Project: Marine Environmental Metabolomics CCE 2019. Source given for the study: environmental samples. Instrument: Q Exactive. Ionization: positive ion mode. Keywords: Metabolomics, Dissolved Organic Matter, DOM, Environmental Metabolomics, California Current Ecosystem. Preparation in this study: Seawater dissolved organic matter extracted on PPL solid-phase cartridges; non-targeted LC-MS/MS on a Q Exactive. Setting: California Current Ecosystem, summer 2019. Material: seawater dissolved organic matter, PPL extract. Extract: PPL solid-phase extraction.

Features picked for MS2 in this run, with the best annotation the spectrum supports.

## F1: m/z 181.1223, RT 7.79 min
79.0548:1 [C6H7+]; 81.0705:2 [C6H9+]; 91.0548:1 [C7H7+ loss of C4H10O2]; 93.0703:5 [C7H9+ loss of C4H8O2]; 95.0860:6 [C7H11+ loss of C4H6O2]; 105.0703:1 [C8H9+ loss of C3H8O2]; 107.0859:13 [C8H11+ loss of C3H6O2]; 109.1016:1 [C8H13+ loss of C3H4O2]; 119.0857:1 [C9H11+ loss of C2H6O2]; 121.0651:2 [C8H9O+ loss of C3H8O]; 121.1014:9 [C9H13+ loss of C2H4O2]; 123.0807:2 [C8H11O+ loss of C3H6O]; 125.0599:3 [C7H9O2+ loss of C4H8]; 135.0812:1; 135.1169:25 [C10H15+ loss of CH2O2]; 139.0754:4 [C8H11O2+ loss of C3H6]; 145.1012:6; 153.1273:1 [C10H17O+ loss of CO]; 163.1117:20 [C11H15O+ loss of H2O]; 181.1222:100 [C11H17O2+ precursor]
-> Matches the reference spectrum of Dihydroactinidiolide. Formula C11H16O2, ion [M+H]+, structure CC1(C)CCCC2(C)OC(=O)C=C12.

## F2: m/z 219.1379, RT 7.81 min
105.0704:6 [C8H9+]; 117.0702:4 [C9H9+]; 119.0857:10 [C9H11+]; 131.0856:26 [C10H11+ loss of C4H8O2]; 133.1013:5 [C10H13+ loss of C4H6O2]; 145.1012:34; 149.0598:8 [C9H9O2+ loss of C5H10]; 158.1091:5; 159.0806:6 [C11H11O+ loss of C3H8O]; 159.1169:6 [C12H15+ loss of C2H4O2]; 173.1326:100 [C13H17+ loss of CH2O2]; 191.1430:15 [C13H19O+ loss of CO]; 201.1273:5 [C14H17O+ loss of H2O]; 219.1378:68 [C14H19O2+ precursor]
-> Composition C14H19O2+; not identified further.

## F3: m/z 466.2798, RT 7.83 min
84.0449:13 [C4H6NO+]; 102.0554:17 [C4H8NO2+]; 107.0859:4 [C8H11+]; 119.0857:5 [C9H11+]; 124.0758:8 [C7H10NO+]; 133.1014:5 [C10H13+]; 142.0863:9 [C7H12NO2+]; 222.1489:6 [C13H20NO2+]; 234.1490:12 [C14H20NO2+]; 371.1873:4 [C22H27O5+ loss of C3H13NO2]; 385.2015:5 [C23H29O5+ loss of C2H11NO2]; 403.2186:4; 413.1949:7; 431.2062:10; 448.2695:100 [C25H38NO6+ loss of H2O]; 466.2804:71 [C25H40NO7+ precursor]
-> Composition C25H40NO7+; not identified further.

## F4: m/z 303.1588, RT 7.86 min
107.0860:14 [C8H11+]; 119.0858:13 [C9H11+]; 121.1016:11 [C9H13+]; 143.0859:10 [C11H11+]; 145.1012:15; 157.1009:14 [C12H13+]; 159.1170:14 [C12H15+]; 167.0701:13 [C9H11O3+]; 171.1170:15 [C13H15+]; 173.0961:10 [C12H13O+]; 183.1168:12 [C14H15+]; 185.0958:10 [C13H13O+]; 185.1321:10 [C14H17+]; 187.1118:11 [C13H15O+]; 197.1327:18 [C15H17+]; 201.0912:11 [C13H13O2+]; 201.1274:11 [C14H17O+]; 211.1481:13 [C16H19+ loss of C2H4O4]; 215.1431:14 [C15H19O+ loss of C3H4O3]; 239.1426:15; 241.1586:14 [C17H21O+ loss of CH2O3]; 243.1376:26; 257.1533:29; 267.1379:11 [C18H19O2+ loss of 2 H2O]; 271.1110:13; 285.1490:38 [C18H21O3+ loss of H2O]; 285.1848:15; 303.1594:100 [C18H23O4+ precursor]
-> Composition C18H23O4+; not identified further.

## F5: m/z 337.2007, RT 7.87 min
97.0289:30 [C5H5O2+]; 107.0859:4 [C8H11+]; 119.0858:5 [C9H11+]; 121.1011:5 [C9H13+]; 123.0807:6 [C8H11O+]; 129.0547:5 [C6H9O3+]; 133.1012:6 [C10H13+]; 151.0755:38 [C9H11O2+]; 157.1013:4 [C12H13+]; 161.0963:6 [C11H13O+]; 171.1170:5 [C13H15+]; 175.1118:9 [C12H15O+]; 179.0708:5 [C10H11O3+]; 185.1325:5 [C14H17+]; 189.1275:13 [C13H17O+]; 203.1068:4 [C13H15O2+]; 207.1380:20 [C13H19O2+]; 213.1273:5; 217.1222:8 [C14H17O2+]; 231.1380:5 [C15H19O2+]; 235.1328:100 [C14H19O3+]; 259.1327:4 [C16H19O3+ loss of C3H10O2]; 291.1586:4; 301.1431:4; 305.1747:10 [C18H25O4+ loss of CH4O]; 319.1531:7; 319.1902:7 [C19H27O4+ loss of H2O]; 337.2009:99 [C19H29O5+ precursor]
-> C19H29O5+; most likely C19H28O5 as [M+H]+. No structure assigned.

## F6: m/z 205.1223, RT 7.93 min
85.0290:17 [C4H5O2+]; 91.0549:4 [C7H7+]; 93.0704:5 [C7H9+]; 105.0703:4 [C8H9+]; 107.0859:6 [C8H11+ loss of C5H6O2]; 109.0652:3 [C7H9O+ loss of C6H8O]; 117.0701:3 [C9H9+ loss of C4H8O2]; 119.0860:8 [C9H11+ loss of C4H6O2]; 121.0649:5 [C8H9O+ loss of C5H8O]; 121.1016:10 [C9H13+ loss of C4H4O2]; 131.0859:8 [C10H11+ loss of C3H6O2]; 135.0803:4 [C9H11O+ loss of C4H6O]; 145.0650:3 [C10H9O+ loss of C3H8O]; 145.1013:24; 147.0806:4 [C10H11O+ loss of C3H6O]; 149.0234:13; 149.0596:11 [C9H9O2+ loss of C4H8]; 149.0960:7 [C10H13O+ loss of C3H4O]; 159.0806:6 [C11H11O+ loss of C2H6O]; 159.1170:15 [C12H15+ loss of CH2O2]; 161.0961:3 [C11H13O+ loss of C2H4O]; 163.0751:5 [C10H11O2+ loss of C3H6]; 163.1118:19 [C11H15O+ loss of C2H2O]; 173.0963:3 [C12H13O+ loss of CH4O]; 177.0911:4 [C11H13O2+ loss of C2H4]; 177.1275:6 [C12H17O+ loss of CO]; 187.1121:12 [C13H15O+ loss of H2O]; 205.1224:100 [C13H17O2+ precursor]
-> Composition C13H17O2+; not identified further.

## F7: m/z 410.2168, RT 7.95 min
107.0861:21 [C8H11+]; 109.1016:18 [C8H13+]; 121.1015:19 [C9H13+]; 133.1012:19 [C10H13+]; 145.1007:19; 157.1016:23 [C12H13+]; 159.1167:19 [C12H15+]; 171.1163:19; 255.1383:23; 269.1535:20 [C18H21O2+]; 287.1646:22 [C18H23O3+]; 297.1487:27 [C19H21O3+]; 301.1433:23 [C18H21O4+]; 311.1649:21 [C20H23O3+ loss of CH9NO4]; 315.1594:45 [C19H23O4+ loss of C2H9NO3]; 329.1749:47 [C20H25O4+ loss of CH7NO3]; 333.1702:25 [C19H25O5+ loss of C2H7NO2]; 343.1555:34 [C20H23O5+ loss of CH9NO2]; 347.1479:22; 347.1855:58 [C20H27O5+ loss of CH5NO2]; 357.1695:52 [C21H25O5+ loss of 2 H2O + NH3]; 357.2069:25; 361.1656:38 [C20H25O6+ loss of CH7NO]; 375.1411:23; 375.1799:100 [C21H27O6+ loss of H2O + NH3]; 375.2188:31; 393.1431:28; 393.1927:67 [C21H29O7+ loss of NH3]
-> C21H32NO7+; most likely C21H28O7 as [M+NH4]+. No structure assigned.

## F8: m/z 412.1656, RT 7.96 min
91.0548:4 [C7H7+ benzyl/tropylium]; 107.0495:39 [C7H7O+ hydroxybenzyl]; 200.0818:16 [C11H10N3O+]; 261.1021:8 [C17H13N2O+ (piece *c1ncc(-c2ccc(O)cc2)nc1Cc1ccccc1)]; 278.1287:75 [C17H16N3O+]; 288.1131:10 [C18H14N3O+]; 394.1540:3; 412.1655:100 [C25H22N3O3+ precursor]
-> Level 2: Coelenteramide | C25H21N3O3 | [M+H]+ | OC(Cc1ccc(O)cc1)=Nc1ncc(-c2ccc(O)cc2)nc1Cc1ccccc1

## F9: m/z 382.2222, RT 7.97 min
107.0861:20 [C8H11+]; 133.1014:24 [C10H13+]; 145.1015:20; 159.1167:20 [C12H15+]; 171.1170:21 [C13H15+]; 259.1335:23; 259.1689:20; 269.1540:20 [C18H21O2+]; 273.1490:25 [C17H21O3+]; 273.1804:25; 283.1693:27 [C19H23O2+ loss of CH9NO4]; 287.1285:20 [C17H19O4+ loss of C3H13NO2]; 287.1641:36 [C18H23O3+ loss of C2H9NO3]; 301.1438:27 [C18H21O4+ loss of C2H11NO2]; 301.1801:62 [C19H25O3+ loss of CH7NO3]; 305.1386:20 [C17H21O5+ loss of C3H11NO]; 305.1750:24 [C18H25O4+ loss of C2H7NO2]; 315.1591:20 [C19H23O4+ loss of CH9NO2]; 319.1540:43 [C18H23O5+ loss of C2H9NO]; 319.1906:49 [C19H27O4+ loss of CH5NO2]; 329.1373:20; 329.1752:65 [C20H25O4+ loss of 2 H2O + NH3]; 333.1324:19; 333.1707:21 [C19H25O5+ loss of CH7NO]; 347.1482:56; 347.1862:100 [C20H27O5+ loss of H2O + NH3]; 365.1586:48; 365.1969:65 [C20H29O6+ loss of NH3]
-> C20H32NO6+; most likely C20H28O6 as [M+NH4]+. No structure assigned.

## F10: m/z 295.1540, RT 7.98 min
81.0706:17 [C6H9+]; 85.0654:35 [C5H9O+]; 93.0704:14 [C7H9+]; 109.0652:14 [C7H9O+]; 111.0810:14 [C7H11O+]; 119.0855:17 [C9H11+]; 133.1012:17 [C10H13+]; 151.0754:16 [C9H11O2+]; 161.0959:15 [C11H13O+]; 175.0754:19 [C11H11O2+]; 175.1114:15 [C12H15O+]; 179.0708:14 [C10H11O3+]; 181.0860:19 [C10H13O3+]; 189.0905:17; 197.0809:100 [C10H13O4+ loss of C6H10O]; 203.1063:23 [C13H15O2+ loss of C3H8O3]; 213.0912:16 [C14H13O2+ loss of C2H10O3]; 217.1225:33 [C14H17O2+ loss of C2H6O3]; 221.9913:30; 235.0959:27; 235.1317:21; 245.1171:35 [C15H17O3+ loss of CH6O2]; 249.1474:16; 259.1339:15 [C16H19O3+ loss of 2 H2O]; 263.1280:20 [C15H19O4+ loss of CH4O]; 277.1440:29 [C16H21O4+ loss of H2O]; 277.1799:14; 295.1548:22 [C16H23O5+ precursor]
-> C16H23O5+; most likely C16H22O5 as [M+H]+. No structure assigned.
Chance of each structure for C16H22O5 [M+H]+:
  COC1=C(OC)C(=O)C(CC=C(C)CCCO)=C(C)C1=O: 21%
  not listed: 79%

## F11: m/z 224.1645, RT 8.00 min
150.0911:4 [C9H12NO+ loss of C4H10O]; 152.1070:5 [C9H14NO+ loss of C4H8O]; 163.0992:4; 164.1069:25 [C10H14NO+ loss of C3H8O]; 178.1225:6 [C11H16NO+ loss of C2H6O]; 206.1539:72 [C13H20NO+ loss of H2O]; 224.1644:100 [C13H22NO2+ precursor]
-> C13H22NO2+; most likely C13H21NO2 as [M+H]+. No structure assigned.

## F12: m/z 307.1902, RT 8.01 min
95.0860:22 [C7H11+]; 97.0653:24 [C6H9O+]; 99.0445:73 [C5H7O2+]; 107.0859:17 [C8H11+]; 109.0651:20 [C7H9O+]; 113.0964:20 [C7H13O+]; 119.0858:15 [C9H11+]; 133.1014:16 [C10H13+]; 145.1014:18; 155.1067:38 [C9H15O2+]; 159.1169:18 [C12H15+]; 161.0961:14 [C11H13O+]; 173.0962:16 [C12H13O+]; 173.1324:16 [C13H17+]; 187.1118:21 [C13H15O+]; 189.1274:24 [C13H17O+]; 201.1269:16; 229.1225:18 [C15H17O2+ loss of C3H10O2]; 231.1379:20 [C15H19O2+ loss of C3H8O2]; 233.1170:16 [C14H17O3+ loss of C4H10O]; 243.1374:14; 247.1326:18 [C15H19O3+ loss of C3H8O]; 251.1283:18 [C14H19O4+ loss of C4H8]; 261.1490:17 [C16H21O3+ loss of C2H6O]; 271.1683:16; 289.1437:20; 289.1803:44 [C18H25O3+ loss of H2O]; 307.1908:100 [C18H27O4+ precursor]
-> Composition C18H27O4+; not identified further.

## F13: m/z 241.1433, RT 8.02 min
81.0706:8 [C6H9+]; 93.0704:11 [C7H9+]; 95.0861:13 [C7H11+]; 99.0445:5 [C5H7O2+]; 105.0703:6 [C8H9+]; 107.0859:32 [C8H11+]; 109.1016:9 [C8H13+]; 119.0858:17 [C9H11+]; 121.1014:100 [C9H13+]; 123.0806:15 [C8H11O+]; 125.0963:37 [C8H13O+]; 133.1013:10 [C10H13+]; 135.1169:96 [C10H15+]; 145.1012:17; 153.0908:5 [C9H13O2+ loss of C4H8O2]; 153.1274:11 [C10H17O+ loss of C3H4O3]; 159.1168:16 [C12H15+ loss of CH6O4]; 161.0961:9 [C11H13O+ loss of C2H8O3]; 163.1117:50 [C11H15O+ loss of C2H6O3]; 165.0911:11 [C10H13O2+ loss of C3H8O2]; 167.0704:8 [C9H11O3+ loss of C4H10O]; 177.1274:22 [C12H17O+ loss of CH2O2 + H2O]; 179.1067:6 [C11H15O2+ loss of C2H6O2]; 181.1223:37 [C11H17O2+ loss of C2H4O2]; 195.1383:8 [C12H19O2+ loss of CH2O2]; 205.1223:49 [C13H17O2+ loss of 2 H2O]; 223.1326:34; 241.1437:52 [C13H21O4+ precursor]
-> C13H21O4+; most likely C13H20O4 as [M+H]+. No structure assigned.

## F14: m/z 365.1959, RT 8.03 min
81.0705:25 [C6H9+]; 93.0705:17 [C7H9+]; 105.0702:17 [C8H9+]; 107.0861:17 [C8H11+]; 119.0858:19 [C9H11+]; 121.1014:19 [C9H13+]; 125.0600:29 [C7H9O2+]; 133.1014:21 [C10H13+]; 139.0754:26 [C8H11O2+]; 147.1169:37 [C11H15+]; 157.1013:17 [C12H13+]; 159.1168:18 [C12H15+]; 161.1322:19 [C12H17+]; 171.1169:21 [C13H15+]; 195.1383:20 [C12H19O2+]; 199.1114:20; 217.1223:29 [C14H17O2+]; 245.1175:23 [C15H17O3+]; 255.1740:22; 269.1536:21 [C18H21O2+ loss of C2H8O4]; 273.1852:53 [C18H25O2+ loss of C2H4O4]; 283.1686:31; 291.1954:39 [C18H27O3+ loss of C2H2O3]; 301.1794:71; 319.1904:40 [C19H27O4+ loss of CH2O2]; 329.1749:33 [C20H25O4+ loss of 2 H2O]; 347.1852:100 [C20H27O5+ loss of H2O]; 365.1972:35 [C20H29O6+ precursor]
-> C20H29O6+; most likely C20H28O6 as [M+H]+. No structure assigned.

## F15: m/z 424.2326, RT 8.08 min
83.0497:27 [C5H7O+]; 107.0861:31 [C8H11+]; 109.0653:28 [C7H9O+]; 119.0859:32 [C9H11+]; 121.1017:35 [C9H13+]; 133.1014:43 [C10H13+]; 145.1010:28; 171.1166:27 [C13H15+]; 203.1070:27 [C13H15O2+]; 283.1694:28 [C19H23O2+]; 311.1639:27 [C20H23O3+]; 315.1584:28; 325.1800:42 [C21H25O3+ loss of CH9NO4]; 329.1378:33; 329.1747:42 [C20H25O4+ loss of C2H9NO3]; 343.1901:66 [C21H27O4+ loss of CH7NO3]; 347.1496:30 [C19H23O6+ loss of C3H11NO]; 347.1820:30; 357.1709:28 [C21H25O5+ loss of CH9NO2]; 361.1652:39 [C20H25O6+ loss of C2H9NO]; 361.2021:57 [C21H29O5+ loss of CH5NO2]; 371.1851:68 [C22H27O5+ loss of 2 H2O + NH3]; 375.1411:35; 375.1830:41 [C21H27O6+ loss of CH7NO]; 389.1490:49; 389.1978:100 [C22H29O6+ loss of H2O + NH3]; 407.1583:45; 407.2128:80
-> C22H34NO7+; most likely C22H30O7 as [M+NH4]+. No structure assigned.

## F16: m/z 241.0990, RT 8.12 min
93.0704:3 [C7H9+]; 105.0702:4 [C8H9+]; 107.0859:9 [C8H11+]; 119.0858:6 [C9H11+]; 121.0650:5 [C8H9O+]; 121.1015:20 [C9H13+]; 133.1015:4 [C10H13+]; 135.0806:14 [C9H11O+]; 135.1170:45 [C10H15+]; 137.0962:6 [C9H13O+]; 143.0706:2; 145.1011:5; 149.0960:4 [C10H13O+ loss of C3H5ClO]; 155.0623:4 [C9H12Cl+ loss of C4H6O2]; 159.1169:15 [C12H15+ loss of CH3ClO2]; 161.1325:8 [C12H17+ loss of CHClO2]; 163.1117:17 [C11H15O+ loss of C2H3ClO]; 177.1274:8 [C12H17O+ loss of CHClO]; 181.1222:3 [C11H17O2+ loss of C2HCl]; 187.1118:12 [C13H15O+ loss of H3ClO]; 191.1063:3; 195.0932:3 [C12H16Cl+ loss of CH2O2]; 199.0888:5 [C11H16ClO+ loss of C2H2O]; 205.1223:15 [C13H17O2+ loss of HCl]; 209.1178:2; 223.0887:14 [C13H16ClO+ loss of H2O]; 223.1313:3; 241.0993:100 [C13H18ClO2+ precursor]
-> Composition C13H18ClO2+; not identified further.

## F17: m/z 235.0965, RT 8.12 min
81.0342:6 [C5H5O+]; 91.0547:5 [C7H7+]; 95.0497:19 [C6H7O+]; 105.0704:9 [C8H9+]; 109.0289:6 [C6H5O2+]; 119.0858:15 [C9H11+]; 123.0443:15 [C7H7O2+]; 133.0650:11 [C9H9O+]; 133.1015:6 [C10H13+]; 147.0805:15 [C10H11O+ loss of C3H4O3]; 147.1169:7 [C11H15+ loss of C2O4]; 151.0753:5 [C9H11O2+ loss of C4H4O2]; 157.1014:5 [C12H13+ loss of CH2O4]; 161.0597:30 [C10H9O2+ loss of C3H6O2]; 161.0961:12 [C11H13O+ loss of C2H2O3]; 175.0756:19 [C11H11O2+ loss of C2H4O2]; 175.1118:11; 179.0705:6 [C10H11O3+ loss of C3H4O]; 189.0906:5; 189.1272:12; 203.0699:8 [C12H11O3+ loss of CH4O]; 203.1066:9; 204.0780:12 [C12H12O3+•]; 217.0863:12 [C13H13O3+ loss of H2O]; 217.1223:12; 217.1585:5; 220.0730:5 [C12H12O4+•]; 235.0964:100 [C13H15O4+ precursor]
-> Composition C13H15O4+; not identified further.

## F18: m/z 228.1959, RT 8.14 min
79.0550:5 [C6H7+]; 81.0705:41 [C6H9+]; 83.0861:34 [C6H11+]; 85.0653:5 [C5H9O+]; 91.0547:6 [C7H7+]; 93.0704:13 [C7H9+]; 95.0861:100 [C7H11+]; 97.0653:10 [C6H9O+]; 97.1017:23 [C7H13+]; 105.0704:7 [C8H9+]; 107.0861:7 [C8H11+]; 109.1016:58 [C8H13+]; 111.0808:10 [C7H11O+]; 119.0858:20 [C9H11+]; 121.1014:6 [C9H13+]; 123.0808:5 [C8H11O+]; 123.1171:7 [C9H15+]; 133.1013:23 [C10H13+ loss of C3H13NO2]; 135.1167:7 [C10H15+ loss of C3H11NO2]; 137.0963:8; 147.1169:12 [C11H15+ loss of C2H11NO2]; 149.1327:8 [C11H17+ loss of C2H9NO2]; 151.1117:5 [C10H15O+ loss of C3H11NO]; 151.1481:11 [C11H19+ loss of C2H7NO2]; 175.1482:61 [C13H19+ loss of 2 H2O + NH3]; 193.1588:26 [C13H21O+ loss of H2O + NH3]; 211.1690:8 [C13H23O2+ loss of NH3]; 228.1957:9 [C13H26NO2+ precursor]
-> Composition C13H26NO2+; not identified further.

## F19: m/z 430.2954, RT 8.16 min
79.0548:8 [C6H7+]; 81.0341:12 [C5H5O+]; 81.0579:7; 81.0705:8 [C6H9+]; 91.0548:7 [C7H7+]; 93.0704:15 [C7H9+]; 94.0657:6 [C6H8N+]; 95.0496:17 [C6H7O+]; 95.0860:10 [C7H11+]; 96.0813:100 [C6H10N+]; 105.0702:8 [C8H9+]; 107.0859:14 [C8H11+]; 109.0652:20 [C7H9O+]; 109.1016:12 [C8H13+]; 112.0760:93 [C6H10NO+]; 119.0857:12 [C9H11+]; 121.0650:11 [C8H9O+]; 121.1014:11 [C9H13+]; 124.0759:11 [C7H10NO+]; 126.0915:8 [C7H12NO+]; 131.0858:5 [C10H11+]; 133.1012:6 [C10H13+]; 135.0804:7 [C9H11O+]; 145.1010:7; 147.1169:7 [C11H15+]; 159.1167:5 [C12H15+]; 394.2749:5 [C26H36NO2+ loss of 2 H2O]; 430.2951:93 [C26H40NO4+ precursor]
-> Composition C26H40NO4+; not identified further.

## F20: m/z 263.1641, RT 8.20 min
81.0705:3 [C6H9+]; 105.0704:4 [C8H9+]; 107.0859:3 [C8H11+]; 119.0857:8 [C9H11+]; 121.1014:3 [C9H13+]; 133.1012:7 [C10H13+]; 135.0805:5 [C9H11O+]; 143.0855:4 [C11H11+]; 145.1011:3; 147.0805:12 [C10H11O+]; 149.0961:3 [C10H13O+]; 157.1013:5 [C12H13+]; 159.1170:6 [C12H15+]; 161.0961:10 [C11H13O+]; 163.0753:3; 171.1171:3 [C13H15+ loss of C3H8O3]; 175.1118:3 [C12H15O+ loss of C4H8O2]; 185.1326:5 [C14H17+ loss of C2H6O3]; 189.0911:9 [C12H13O2+ loss of C4H10O]; 199.1480:3 [C15H19+ loss of CH2O2 + H2O]; 203.1067:45 [C13H15O2+ loss of C3H8O]; 203.1428:8 [C14H19O+ loss of C2H4O2]; 207.1016:8; 217.1224:3; 227.1425:3; 245.1171:3; 245.1537:11 [C16H21O2+ loss of H2O]; 263.1641:100 [C16H23O3+ precursor]
-> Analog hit: Damsin | C=C1C(=O)OC2C1CCC(C)C1CCC(=O)C12C | [M+H]+ | delta +14.0157 | +CH2. Formula C16H22O3, [M+H]+. The link is tentative.

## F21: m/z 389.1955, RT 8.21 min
93.0704:13 [C7H9+]; 105.0703:15 [C8H9+]; 107.0857:20 [C8H11+]; 109.0650:16 [C7H9O+]; 119.0858:18 [C9H11+]; 123.0811:12 [C8H11O+]; 131.0860:12 [C10H11+]; 133.1017:14 [C10H13+]; 145.1011:16; 149.0965:12 [C10H13O+]; 157.1012:22 [C12H13+]; 159.0809:12 [C11H11O+]; 159.1173:12 [C12H15+]; 161.0969:12 [C11H13O+]; 171.1169:15 [C13H15+]; 173.0968:14 [C12H13O+]; 183.1172:14 [C14H15+]; 197.1330:15 [C15H17+]; 225.1276:12 [C16H17O+]; 269.1547:14 [C18H21O2+]; 297.1858:13 [C20H25O2+ loss of C2H4O4]; 311.1657:12 [C20H23O3+ loss of C2H6O3]; 325.1800:21 [C21H25O3+ loss of CH2O2 + H2O]; 329.1747:15 [C20H25O4+ loss of C2H4O2]; 343.1918:25 [C21H27O4+ loss of CH2O2]; 353.1739:13; 371.1855:36 [C22H27O5+ loss of H2O]; 389.1960:100 [C22H29O6+ precursor]
-> Composition C22H29O6+; not identified further.

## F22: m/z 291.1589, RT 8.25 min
81.0705:22 [C6H9+]; 107.0859:28 [C8H11+]; 119.0856:24 [C9H11+]; 133.1010:25 [C10H13+]; 145.1012:37; 157.1013:29 [C12H13+]; 159.1168:30 [C12H15+]; 161.0966:23 [C11H13O+]; 171.1167:40 [C13H15+]; 173.0958:24 [C12H13O+]; 173.1325:25 [C13H17+]; 175.1117:22 [C12H15O+]; 185.1326:39 [C14H17+]; 189.0909:24 [C12H13O2+]; 189.1270:33; 199.1120:25 [C14H15O+ loss of C3H8O3]; 203.1065:26 [C13H15O2+ loss of C4H8O2]; 213.1270:29; 217.1220:27; 227.1428:24 [C16H19O+ loss of CH2O2 + H2O]; 231.1015:25 [C14H15O3+ loss of C3H8O]; 231.1379:52 [C15H19O2+ loss of C2H4O2]; 245.1163:23; 245.1535:62 [C16H21O2+ loss of CH2O2]; 259.1328:23 [C16H19O3+ loss of CH4O]; 273.1485:59 [C17H21O3+ loss of H2O]; 273.1849:58; 291.1592:100 [C17H23O4+ precursor]
-> Composition C17H23O4+; not identified further.
